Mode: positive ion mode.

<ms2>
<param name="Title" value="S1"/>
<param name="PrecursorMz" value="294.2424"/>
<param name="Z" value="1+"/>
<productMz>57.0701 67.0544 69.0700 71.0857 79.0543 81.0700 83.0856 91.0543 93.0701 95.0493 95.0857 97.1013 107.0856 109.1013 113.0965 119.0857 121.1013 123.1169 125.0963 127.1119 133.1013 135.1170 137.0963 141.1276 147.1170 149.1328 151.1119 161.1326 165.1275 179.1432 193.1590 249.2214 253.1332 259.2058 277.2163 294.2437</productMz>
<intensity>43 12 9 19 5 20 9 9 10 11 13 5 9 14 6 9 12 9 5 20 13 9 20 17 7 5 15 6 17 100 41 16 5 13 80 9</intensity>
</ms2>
Composition C18H32NO2+; not identified further. (p = 1.00). Observed at 15.8 min.
Fragment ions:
  57.0701 = C4H9+
  67.0544 = C5H7+
  69.0700 = C5H9+
  71.0857 = C5H11+
  79.0543 = C6H7+
  81.0700 = C6H9+
  83.0856 = C6H11+
  91.0543 = C7H7+
  93.0701 = C7H9+
  95.0493 = C6H7O+
  95.0857 = C7H11+
  97.1013 = C7H13+
  107.0856 = C8H11+
  109.1013 = C8H13+
  113.0965 = C7H13O+
  119.0857 = C9H11+
  121.1013 = C9H13+
  123.1169 = C9H15+
  125.0963 = C8H13O+
  127.1119 = C8H15O+
  133.1013 = C10H13+
  135.1170 = C10H15+
  137.0963 = C9H13O+
  141.1276 = C9H17O+
  147.1170 = C11H15+
  149.1328 = C11H17+
  151.1119 = C10H15O+
  161.1326 = C12H17+
  165.1275 = C11H17O+
  179.1432 = C12H19O+
  193.1590 = C13H21O+
  249.2214 = C17H29O+ (CH3NO lost)
  259.2058 = C18H27O+ (H2O + NH3 lost)
  277.2163 = C18H29O2+ (NH3 lost)
  294.2437 = precursor

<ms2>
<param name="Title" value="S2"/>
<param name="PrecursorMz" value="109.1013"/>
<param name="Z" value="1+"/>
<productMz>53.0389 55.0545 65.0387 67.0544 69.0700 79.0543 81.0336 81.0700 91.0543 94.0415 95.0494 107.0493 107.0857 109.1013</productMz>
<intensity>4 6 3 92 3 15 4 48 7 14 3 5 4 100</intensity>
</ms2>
Composition C8H13+; not identified further. (p = 1.00). Observed at 15.9 min.
Fragment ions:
  55.0545 = C4H7+ (C4H6 lost)
  67.0544 = C5H7+ (C3H6 lost)
  79.0543 = C6H7+ (C2H6 lost)
  81.0700 = C6H9+ (C2H4 lost)
  109.1013 = precursor

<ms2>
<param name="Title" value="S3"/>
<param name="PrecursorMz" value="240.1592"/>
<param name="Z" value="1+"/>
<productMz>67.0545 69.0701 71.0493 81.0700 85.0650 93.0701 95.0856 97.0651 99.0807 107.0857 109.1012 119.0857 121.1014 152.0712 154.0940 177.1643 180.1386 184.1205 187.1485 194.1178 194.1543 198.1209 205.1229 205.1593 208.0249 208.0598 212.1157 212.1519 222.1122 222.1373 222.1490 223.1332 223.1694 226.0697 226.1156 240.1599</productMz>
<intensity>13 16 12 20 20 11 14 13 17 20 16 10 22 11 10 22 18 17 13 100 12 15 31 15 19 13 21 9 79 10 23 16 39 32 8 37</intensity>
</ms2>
Composition C13H22NO3+; not identified further. (p = 0.97). Observed at 15.9 min.
Fragment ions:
  67.0545 = C5H7+
  69.0701 = C5H9+
  71.0493 = C4H7O+
  81.0700 = C6H9+
  85.0650 = C5H9O+
  93.0701 = C7H9+
  95.0856 = C7H11+
  97.0651 = C6H9O+
  99.0807 = C6H11O+
  107.0857 = C8H11+
  109.1012 = C8H13+
  119.0857 = C9H11+
  121.1014 = C9H13+
  152.0712 = C8H10NO2+ (C5H12O lost)
  180.1386 = C11H18NO+ (C2H4O2 lost)
  194.1178 = C11H16NO2+ (C2H6O lost)
  194.1543 = C12H20NO+ (CH2O2 lost)
  205.1229 = C13H17O2+ (H2O + NH3 lost)
  222.1490 = C13H20NO2+ (H2O lost)
  223.1332 = C13H19O3+ (NH3 lost)
  240.1599 = precursor

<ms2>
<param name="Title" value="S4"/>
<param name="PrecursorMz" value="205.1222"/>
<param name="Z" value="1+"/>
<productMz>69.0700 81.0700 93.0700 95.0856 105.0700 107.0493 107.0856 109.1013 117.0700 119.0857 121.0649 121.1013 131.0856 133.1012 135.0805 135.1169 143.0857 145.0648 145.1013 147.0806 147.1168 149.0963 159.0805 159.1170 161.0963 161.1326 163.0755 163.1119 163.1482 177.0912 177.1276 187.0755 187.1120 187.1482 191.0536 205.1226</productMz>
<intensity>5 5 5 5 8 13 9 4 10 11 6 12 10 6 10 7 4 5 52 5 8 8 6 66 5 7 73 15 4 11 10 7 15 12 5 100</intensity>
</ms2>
Composition C13H17O2+; not identified further. (p = 1.00). Observed at 15.9 min.
Fragment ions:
  69.0700 = C5H9+
  81.0700 = C6H9+
  93.0700 = C7H9+
  95.0856 = C7H11+
  105.0700 = C8H9+
  107.0493 = C7H7O+ (C6H10O lost)
  107.0856 = C8H11+ (C5H6O2 lost)
  109.1013 = C8H13+ (C5H4O2 lost)
  117.0700 = C9H9+ (C4H8O2 lost)
  119.0857 = C9H11+ (C4H6O2 lost)
  121.0649 = C8H9O+ (C5H8O lost)
  121.1013 = C9H13+ (C4H4O2 lost)
  131.0856 = C10H11+ (C3H6O2 lost)
  133.1012 = C10H13+ (C3H4O2 lost)
  135.0805 = C9H11O+ (C4H6O lost)
  135.1169 = C10H15+ (C3H2O2 lost)
  143.0857 = C11H11+ (C2H6O2 lost)
  145.0648 = C10H9O+ (C3H8O lost)
  145.1013 = C11H13+ (C2H4O2 lost)
  147.0806 = C10H11O+ (C3H6O lost)
  147.1168 = C11H15+ (C2H2O2 lost)
  149.0963 = C10H13O+ (C3H4O lost)
  159.0805 = C11H11O+ (C2H6O lost)
  159.1170 = C12H15+ (CH2O2 lost)
  161.0963 = C11H13O+ (C2H4O lost)
  161.1326 = C12H17+ (CO2 lost)
  163.0755 = C10H11O2+ (C3H6 lost)
  163.1119 = C11H15O+ (C2H2O lost)
  177.0912 = C11H13O2+ (C2H4 lost)
  177.1276 = C12H17O+ (CO lost)
  187.1120 = C13H15O+ (H2O lost)
  205.1226 = precursor

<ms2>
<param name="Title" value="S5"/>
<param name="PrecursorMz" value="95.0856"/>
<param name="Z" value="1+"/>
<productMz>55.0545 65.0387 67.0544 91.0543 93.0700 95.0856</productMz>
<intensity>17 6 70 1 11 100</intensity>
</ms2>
Composition C7H11+; not identified further. (p = 1.00). Observed at 15.9 min.
Fragment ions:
  55.0545 = C4H7+ (C3H4 lost)
  65.0387 = C5H5+ (C2H6 lost)
  67.0544 = C5H7+ (C2H4 lost)
  95.0856 = precursor

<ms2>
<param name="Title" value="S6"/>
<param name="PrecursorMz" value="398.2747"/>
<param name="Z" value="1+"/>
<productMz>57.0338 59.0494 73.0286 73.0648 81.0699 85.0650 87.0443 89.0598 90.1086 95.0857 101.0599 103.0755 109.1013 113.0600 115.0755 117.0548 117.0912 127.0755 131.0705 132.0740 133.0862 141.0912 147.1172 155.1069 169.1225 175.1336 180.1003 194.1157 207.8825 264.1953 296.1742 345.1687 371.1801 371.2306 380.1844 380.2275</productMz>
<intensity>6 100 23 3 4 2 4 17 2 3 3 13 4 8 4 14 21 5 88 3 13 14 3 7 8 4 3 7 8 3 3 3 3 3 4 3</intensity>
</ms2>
Likely formula C18H36O8 ([M+NH4]+, ion C18H40NO8+). (p = 0.94). Observed at 15.9 min.
Fragment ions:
  57.0338 = C3H5O+
  59.0494 = C3H7O+
  73.0286 = C3H5O2+
  89.0598 = C4H9O2+
  103.0755 = C5H11O2+
  109.1013 = C8H13+
  113.0600 = C6H9O2+
  115.0755 = C6H11O2+
  117.0548 = C5H9O3+
  117.0912 = C6H13O2+
  127.0755 = C7H11O2+
  131.0705 = C6H11O3+
  133.0862 = C6H13O3+
  141.0912 = C8H13O2+
  155.1069 = C9H15O2+
  169.1225 = C10H17O2+

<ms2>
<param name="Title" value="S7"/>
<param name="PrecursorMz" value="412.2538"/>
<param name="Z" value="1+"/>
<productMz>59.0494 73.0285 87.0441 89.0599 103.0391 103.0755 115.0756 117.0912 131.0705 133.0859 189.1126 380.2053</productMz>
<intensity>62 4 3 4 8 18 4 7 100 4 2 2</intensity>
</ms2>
Likely formula C18H34O9 ([M+NH4]+, ion C18H38NO9+). (p = 0.94). Observed at 15.9 min.
Fragment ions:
  59.0494 = C3H7O+
  73.0285 = C3H5O2+
  89.0599 = C4H9O2+
  103.0391 = C4H7O3+
  103.0755 = C5H11O2+
  117.0912 = C6H13O2+
  131.0705 = C6H11O3+

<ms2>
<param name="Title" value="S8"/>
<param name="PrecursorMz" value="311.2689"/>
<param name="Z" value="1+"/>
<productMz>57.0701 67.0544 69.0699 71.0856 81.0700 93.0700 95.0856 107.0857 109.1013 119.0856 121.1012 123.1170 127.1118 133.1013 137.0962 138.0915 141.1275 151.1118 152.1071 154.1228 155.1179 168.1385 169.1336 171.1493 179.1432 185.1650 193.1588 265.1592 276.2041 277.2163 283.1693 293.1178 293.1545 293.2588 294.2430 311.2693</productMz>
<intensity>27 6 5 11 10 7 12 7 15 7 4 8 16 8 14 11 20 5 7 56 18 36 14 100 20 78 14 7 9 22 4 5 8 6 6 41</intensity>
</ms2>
Tentative composition C18H35N2O2+. (p = 0.85). Observed at 15.9 min.
Fragment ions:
  57.0701 = C4H9+
  67.0544 = C5H7+
  69.0699 = C5H9+
  71.0856 = C5H11+
  81.0700 = C6H9+
  93.0700 = C7H9+
  95.0856 = C7H11+
  107.0857 = C8H11+
  109.1013 = C8H13+
  119.0856 = C9H11+
  121.1012 = C9H13+
  123.1170 = C9H15+
  127.1118 = C8H15O+
  133.1013 = C10H13+
  137.0962 = C9H13O+
  138.0915 = C8H12NO+
  141.1275 = C9H17O+
  151.1118 = C10H15O+
  152.1071 = C9H14NO+
  154.1228 = C9H16NO+
  155.1179 = C8H15N2O+
  168.1385 = C10H18NO+
  169.1336 = C9H17N2O+
  171.1493 = C9H19N2O+
  179.1432 = C12H19O+
  185.1650 = C10H21N2O+
  193.1588 = C13H21O+
  293.2588 = C18H33N2O+ (H2O lost)
  294.2430 = C18H32NO2+ (NH3 lost)
  311.2693 = precursor

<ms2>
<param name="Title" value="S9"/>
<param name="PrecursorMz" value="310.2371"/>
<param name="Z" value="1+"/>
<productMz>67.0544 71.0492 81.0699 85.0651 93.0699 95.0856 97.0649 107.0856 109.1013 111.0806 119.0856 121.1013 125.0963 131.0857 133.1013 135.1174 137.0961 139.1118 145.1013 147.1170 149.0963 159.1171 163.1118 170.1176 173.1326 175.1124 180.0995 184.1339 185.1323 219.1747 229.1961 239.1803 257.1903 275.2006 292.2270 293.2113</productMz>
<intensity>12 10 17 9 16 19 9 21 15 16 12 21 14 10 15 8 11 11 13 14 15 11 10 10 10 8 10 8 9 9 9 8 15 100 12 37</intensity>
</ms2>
Composition C18H32NO3+; not identified further. Another ion of the same compound would help confirm this. (p = 0.93). Observed at 16.0 min.
Fragment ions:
  67.0544 = C5H7+
  71.0492 = C4H7O+
  81.0699 = C6H9+
  85.0651 = C5H9O+
  93.0699 = C7H9+
  95.0856 = C7H11+
  97.0649 = C6H9O+
  107.0856 = C8H11+
  109.1013 = C8H13+
  111.0806 = C7H11O+
  119.0856 = C9H11+
  121.1013 = C9H13+
  125.0963 = C8H13O+
  131.0857 = C10H11+
  133.1013 = C10H13+
  135.1174 = C10H15+
  137.0961 = C9H13O+
  139.1118 = C9H15O+
  145.1013 = C11H13+
  147.1170 = C11H15+
  149.0963 = C10H13O+
  159.1171 = C12H15+
  163.1118 = C11H15O+
  170.1176 = C9H16NO2+
  184.1339 = C10H18NO2+
  219.1747 = C15H23O+ (C3H9NO2 lost)
  229.1961 = C17H25+ (CH7NO3 lost)
  239.1803 = C18H23+ (H9NO3 lost)
  257.1903 = C18H25O+ (2 H2O + NH3 lost)
  275.2006 = C18H27O2+ (H2O + NH3 lost)
  292.2270 = C18H30NO2+ (H2O lost)
  293.2113 = C18H29O3+ (NH3 lost)

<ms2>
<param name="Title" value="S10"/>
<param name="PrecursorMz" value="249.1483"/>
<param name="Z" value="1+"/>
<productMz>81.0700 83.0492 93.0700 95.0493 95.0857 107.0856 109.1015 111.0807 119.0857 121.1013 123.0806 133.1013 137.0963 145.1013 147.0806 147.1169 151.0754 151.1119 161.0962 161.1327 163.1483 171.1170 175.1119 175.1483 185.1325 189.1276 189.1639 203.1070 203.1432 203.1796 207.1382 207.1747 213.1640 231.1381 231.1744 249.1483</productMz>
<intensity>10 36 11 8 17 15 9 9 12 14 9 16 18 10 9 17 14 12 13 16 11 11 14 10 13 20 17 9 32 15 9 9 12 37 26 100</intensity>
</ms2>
Composition C15H21O3+; not identified further. (p = 1.00). Observed at 16.0 min.
Fragment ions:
  81.0700 = C6H9+
  83.0492 = C5H7O+
  93.0700 = C7H9+
  95.0493 = C6H7O+
  95.0857 = C7H11+
  107.0856 = C8H11+
  109.1015 = C8H13+
  111.0807 = C7H11O+
  119.0857 = C9H11+
  121.1013 = C9H13+
  123.0806 = C8H11O+
  133.1013 = C10H13+
  137.0963 = C9H13O+
  145.1013 = C11H13+
  147.0806 = C10H11O+
  147.1169 = C11H15+
  151.0754 = C9H11O2+ (C6H10O lost)
  151.1119 = C10H15O+ (C5H6O2 lost)
  161.0962 = C11H13O+ (C4H8O2 lost)
  161.1327 = C12H17+ (C3H4O3 lost)
  163.1483 = C12H19+ (C3H2O3 lost)
  171.1170 = C13H15+ (C2H6O3 lost)
  175.1119 = C12H15O+ (C3H6O2 lost)
  175.1483 = C13H19+ (C2H2O3 lost)
  185.1325 = C14H17+ (CH2O2 + H2O lost)
  189.1276 = C13H17O+ (C2H4O2 lost)
  203.1070 = C13H15O2+ (C2H6O lost)
  203.1432 = C14H19O+ (CH2O2 lost)
  207.1382 = C13H19O2+ (C2H2O lost)
  231.1381 = C15H19O2+ (H2O lost)
  249.1483 = precursor

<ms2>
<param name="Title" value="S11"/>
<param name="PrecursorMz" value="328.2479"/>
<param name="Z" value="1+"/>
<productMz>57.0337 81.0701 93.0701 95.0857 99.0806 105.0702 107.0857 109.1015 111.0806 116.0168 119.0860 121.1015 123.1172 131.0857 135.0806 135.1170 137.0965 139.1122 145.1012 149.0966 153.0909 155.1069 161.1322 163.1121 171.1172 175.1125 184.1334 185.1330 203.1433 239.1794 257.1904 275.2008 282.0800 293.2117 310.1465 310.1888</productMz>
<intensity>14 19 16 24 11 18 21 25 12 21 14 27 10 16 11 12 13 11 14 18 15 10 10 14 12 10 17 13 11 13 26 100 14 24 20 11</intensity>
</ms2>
Likely formula C18H30O4 ([M+NH4]+, ion C18H34NO4+). (p = 0.98). Observed at 16.0 min.
Fragment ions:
  57.0337 = C3H5O+
  81.0701 = C6H9+
  93.0701 = C7H9+
  95.0857 = C7H11+
  99.0806 = C6H11O+
  105.0702 = C8H9+
  107.0857 = C8H11+
  109.1015 = C8H13+
  111.0806 = C7H11O+
  119.0860 = C9H11+
  121.1015 = C9H13+
  123.1172 = C9H15+
  131.0857 = C10H11+
  135.0806 = C9H11O+
  135.1170 = C10H15+
  137.0965 = C9H13O+
  139.1122 = C9H15O+
  145.1012 = C11H13+
  149.0966 = C10H13O+
  153.0909 = C9H13O2+
  155.1069 = C9H15O2+
  161.1322 = C12H17+
  163.1121 = C11H15O+
  171.1172 = C13H15+
  175.1125 = C12H15O+
  184.1334 = C10H18NO2+
  239.1794 = C18H23+ (H11NO4 lost)
  257.1904 = C18H25O+ (H9NO3 lost)
  275.2008 = C18H27O2+ (2 H2O + NH3 lost)
  293.2117 = C18H29O3+ (H2O + NH3 lost)

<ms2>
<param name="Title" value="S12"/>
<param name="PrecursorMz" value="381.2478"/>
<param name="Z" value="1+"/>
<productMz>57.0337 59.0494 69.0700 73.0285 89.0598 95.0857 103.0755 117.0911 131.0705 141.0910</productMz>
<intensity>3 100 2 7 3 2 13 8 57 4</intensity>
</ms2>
Likely formula C18H36O8 ([M+H]+, ion C18H37O8+). (p = 0.94). Observed at 16.0 min.
Fragment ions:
  59.0494 = C3H7O+
  73.0285 = C3H5O2+
  103.0755 = C5H11O2+
  117.0911 = C6H13O2+
  131.0705 = C6H11O3+
Structure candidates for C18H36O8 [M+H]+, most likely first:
  CC(O)COC(C)COC(C)COC(C)COC(C)COC(C)C(=O)O (in silico) 0.18
  CC(O)COC(C)COC(C)COC(C)C(=O)OC(C)COC(C)CO 0.05
  CC(O)COC(C)COC(C)COC(C)COC(C)COCCC(=O)O 0.03
  none of these 0.74

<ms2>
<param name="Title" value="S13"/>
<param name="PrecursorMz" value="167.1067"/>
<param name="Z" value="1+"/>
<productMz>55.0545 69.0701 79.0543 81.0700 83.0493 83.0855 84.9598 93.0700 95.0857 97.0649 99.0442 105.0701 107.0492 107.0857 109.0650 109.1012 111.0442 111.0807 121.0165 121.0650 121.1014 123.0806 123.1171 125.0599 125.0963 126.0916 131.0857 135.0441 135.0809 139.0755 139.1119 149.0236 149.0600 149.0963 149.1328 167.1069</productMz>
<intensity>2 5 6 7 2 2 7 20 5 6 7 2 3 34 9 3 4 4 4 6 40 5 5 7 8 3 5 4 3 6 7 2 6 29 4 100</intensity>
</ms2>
Likely formula C10H14O2 ([M+H]+, ion C10H15O2+). (p = 0.79). Observed at 16.0 min.
Fragment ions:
  55.0545 = C4H7+
  69.0701 = C5H9+ (C5H6O2 lost)
  79.0543 = C6H7+ (C4H8O2 lost)
  81.0700 = C6H9+ (C4H6O2 lost)
  83.0493 = C5H7O+ (C5H8O lost)
  83.0855 = C6H11+ (C4H4O2 lost)
  93.0700 = C7H9+ (C3H6O2 lost)
  95.0857 = C7H11+ (C3H4O2 lost)
  97.0649 = C6H9O+ (C4H6O lost)
  99.0442 = C5H7O2+ (C5H8 lost)
  105.0701 = C8H9+ (C2H6O2 lost)
  107.0492 = C7H7O+ (C3H8O lost)
  107.0857 = C8H11+ (C2H4O2 lost)
  109.0650 = C7H9O+ (C3H6O lost)
  109.1012 = C8H13+ (C2H2O2 lost)
  111.0442 = C6H7O2+ (C4H8 lost)
  111.0807 = C7H11O+ (C3H4O lost)
  121.0650 = C8H9O+ (C2H6O lost)
  121.1014 = C9H13+ (CH2O2 lost)
  123.0806 = C8H11O+ (C2H4O lost)
  123.1171 = C9H15+ (CO2 lost)
  125.0599 = C7H9O2+ (C3H6 lost)
  125.0963 = C8H13O+ (C2H2O lost)
  131.0857 = C10H11+ (2 H2O lost)
  135.0809 = C9H11O+ (CH4O lost)
  139.0755 = C8H11O2+ (C2H4 lost)
  139.1119 = C9H15O+ (CO lost)
  149.0963 = C10H13O+ (H2O lost)
  167.1069 = precursor

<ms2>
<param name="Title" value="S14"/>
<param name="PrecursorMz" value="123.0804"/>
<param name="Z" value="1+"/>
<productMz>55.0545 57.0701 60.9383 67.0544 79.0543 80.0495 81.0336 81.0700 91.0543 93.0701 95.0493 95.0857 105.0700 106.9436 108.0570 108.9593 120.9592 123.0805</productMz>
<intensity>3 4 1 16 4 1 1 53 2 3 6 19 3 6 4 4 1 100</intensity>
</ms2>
Composition C8H11O+; not identified further. (p = 1.00). Observed at 16.0 min.
Fragment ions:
  55.0545 = C4H7+ (C4H4O lost)
  57.0701 = C4H9+ (C4H2O lost)
  67.0544 = C5H7+ (C3H4O lost)
  79.0543 = C6H7+ (C2H4O lost)
  81.0700 = C6H9+ (C2H2O lost)
  93.0701 = C7H9+ (CH2O lost)
  95.0493 = C6H7O+ (C2H4 lost)
  95.0857 = C7H11+ (CO lost)
  105.0700 = C8H9+ (H2O lost)
  123.0805 = precursor

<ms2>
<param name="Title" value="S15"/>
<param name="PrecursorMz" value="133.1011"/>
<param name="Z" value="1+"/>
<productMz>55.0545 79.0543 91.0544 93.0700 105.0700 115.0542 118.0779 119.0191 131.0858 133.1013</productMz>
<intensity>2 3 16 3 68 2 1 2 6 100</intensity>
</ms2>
Composition C10H13+; not identified further. (p = 1.00). Observed at 16.0 min.
Fragment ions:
  79.0543 = C6H7+ (C4H6 lost)
  91.0544 = C7H7+ (C3H6 lost)
  93.0700 = C7H9+ (C3H4 lost)
  105.0700 = C8H9+ (C2H4 lost)
  133.1013 = precursor

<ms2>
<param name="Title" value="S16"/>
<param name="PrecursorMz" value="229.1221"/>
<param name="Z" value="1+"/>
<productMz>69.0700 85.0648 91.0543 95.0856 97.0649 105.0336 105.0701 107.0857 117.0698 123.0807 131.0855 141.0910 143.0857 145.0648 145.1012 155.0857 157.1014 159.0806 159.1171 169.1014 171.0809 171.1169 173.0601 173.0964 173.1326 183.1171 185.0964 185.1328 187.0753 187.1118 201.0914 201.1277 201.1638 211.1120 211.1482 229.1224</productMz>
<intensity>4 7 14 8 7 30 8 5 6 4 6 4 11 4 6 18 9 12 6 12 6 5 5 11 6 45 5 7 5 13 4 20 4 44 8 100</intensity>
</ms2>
Composition C15H17O2+; not identified further. (p = 1.00). Observed at 16.0 min.
Fragment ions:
  69.0700 = C5H9+
  85.0648 = C5H9O+
  91.0543 = C7H7+
  95.0856 = C7H11+
  97.0649 = C6H9O+
  105.0336 = C7H5O+
  105.0701 = C8H9+
  107.0857 = C8H11+
  117.0698 = C9H9+
  123.0807 = C8H11O+
  131.0855 = C10H11+ (C5H6O2 lost)
  141.0910 = C8H13O2+ (C7H4 lost)
  143.0857 = C11H11+ (C4H6O2 lost)
  145.0648 = C10H9O+ (C5H8O lost)
  145.1012 = C11H13+ (C4H4O2 lost)
  155.0857 = C12H11+ (C3H6O2 lost)
  157.1014 = C12H13+ (C3H4O2 lost)
  159.0806 = C11H11O+ (C4H6O lost)
  159.1171 = C12H15+ (C3H2O2 lost)
  169.1014 = C13H13+ (C2H4O2 lost)
  171.0809 = C12H11O+ (C3H6O lost)
  171.1169 = C13H15+ (C2H2O2 lost)
  173.0601 = C11H9O2+ (C4H8 lost)
  173.0964 = C12H13O+ (C3H4O lost)
  173.1326 = C13H17+ (C2O2 lost)
  183.1171 = C14H15+ (CH2O2 lost)
  185.0964 = C13H13O+ (C2H4O lost)
  185.1328 = C14H17+ (CO2 lost)
  187.0753 = C12H11O2+ (C3H6 lost)
  187.1118 = C13H15O+ (C2H2O lost)
  201.0914 = C13H13O2+ (C2H4 lost)
  201.1277 = C14H17O+ (CO lost)
  211.1120 = C15H15O+ (H2O lost)
  229.1224 = precursor

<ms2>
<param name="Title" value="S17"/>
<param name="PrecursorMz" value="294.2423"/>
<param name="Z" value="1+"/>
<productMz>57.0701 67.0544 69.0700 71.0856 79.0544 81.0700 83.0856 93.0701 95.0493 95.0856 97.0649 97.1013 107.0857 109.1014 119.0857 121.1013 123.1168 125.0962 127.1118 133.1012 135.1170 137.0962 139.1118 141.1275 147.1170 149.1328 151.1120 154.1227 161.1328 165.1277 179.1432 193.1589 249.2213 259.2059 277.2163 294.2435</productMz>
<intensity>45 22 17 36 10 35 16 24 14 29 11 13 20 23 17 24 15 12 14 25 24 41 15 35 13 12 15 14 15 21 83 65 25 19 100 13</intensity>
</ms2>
Composition C18H32NO2+; not identified further. (p = 1.00). Observed at 16.0 min.
Fragment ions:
  57.0701 = C4H9+
  67.0544 = C5H7+
  69.0700 = C5H9+
  71.0856 = C5H11+
  79.0544 = C6H7+
  81.0700 = C6H9+
  83.0856 = C6H11+
  93.0701 = C7H9+
  95.0493 = C6H7O+
  95.0856 = C7H11+
  97.0649 = C6H9O+
  97.1013 = C7H13+
  107.0857 = C8H11+
  109.1014 = C8H13+
  119.0857 = C9H11+
  121.1013 = C9H13+
  123.1168 = C9H15+
  125.0962 = C8H13O+
  127.1118 = C8H15O+
  133.1012 = C10H13+
  135.1170 = C10H15+
  137.0962 = C9H13O+
  139.1118 = C9H15O+
  141.1275 = C9H17O+
  147.1170 = C11H15+
  149.1328 = C11H17+
  151.1120 = C10H15O+
  154.1227 = C9H16NO+
  161.1328 = C12H17+
  165.1277 = C11H17O+
  179.1432 = C12H19O+
  193.1589 = C13H21O+
  249.2213 = C17H29O+ (CH3NO lost)
  259.2059 = C18H27O+ (H2O + NH3 lost)
  277.2163 = C18H29O2+ (NH3 lost)
  294.2435 = precursor

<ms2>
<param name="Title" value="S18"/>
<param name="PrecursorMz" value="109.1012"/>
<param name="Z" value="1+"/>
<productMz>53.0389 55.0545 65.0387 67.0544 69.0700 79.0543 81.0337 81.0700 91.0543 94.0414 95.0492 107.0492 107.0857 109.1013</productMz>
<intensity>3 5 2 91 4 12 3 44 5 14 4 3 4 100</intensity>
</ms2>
Composition C8H13+; not identified further. (p = 1.00). Observed at 16.0 min.
Fragment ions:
  55.0545 = C4H7+ (C4H6 lost)
  67.0544 = C5H7+ (C3H6 lost)
  69.0700 = C5H9+ (C3H4 lost)
  79.0543 = C6H7+ (C2H6 lost)
  81.0700 = C6H9+ (C2H4 lost)
  109.1013 = precursor

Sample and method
Mass spectrometer: Q Exactive HF
Extract: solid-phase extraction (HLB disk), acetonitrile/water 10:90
Method: LC-HRMS Q Exactive HF, positive mode
Material: river surface water
Setting: river, Luxembourg monitoring
Dataset: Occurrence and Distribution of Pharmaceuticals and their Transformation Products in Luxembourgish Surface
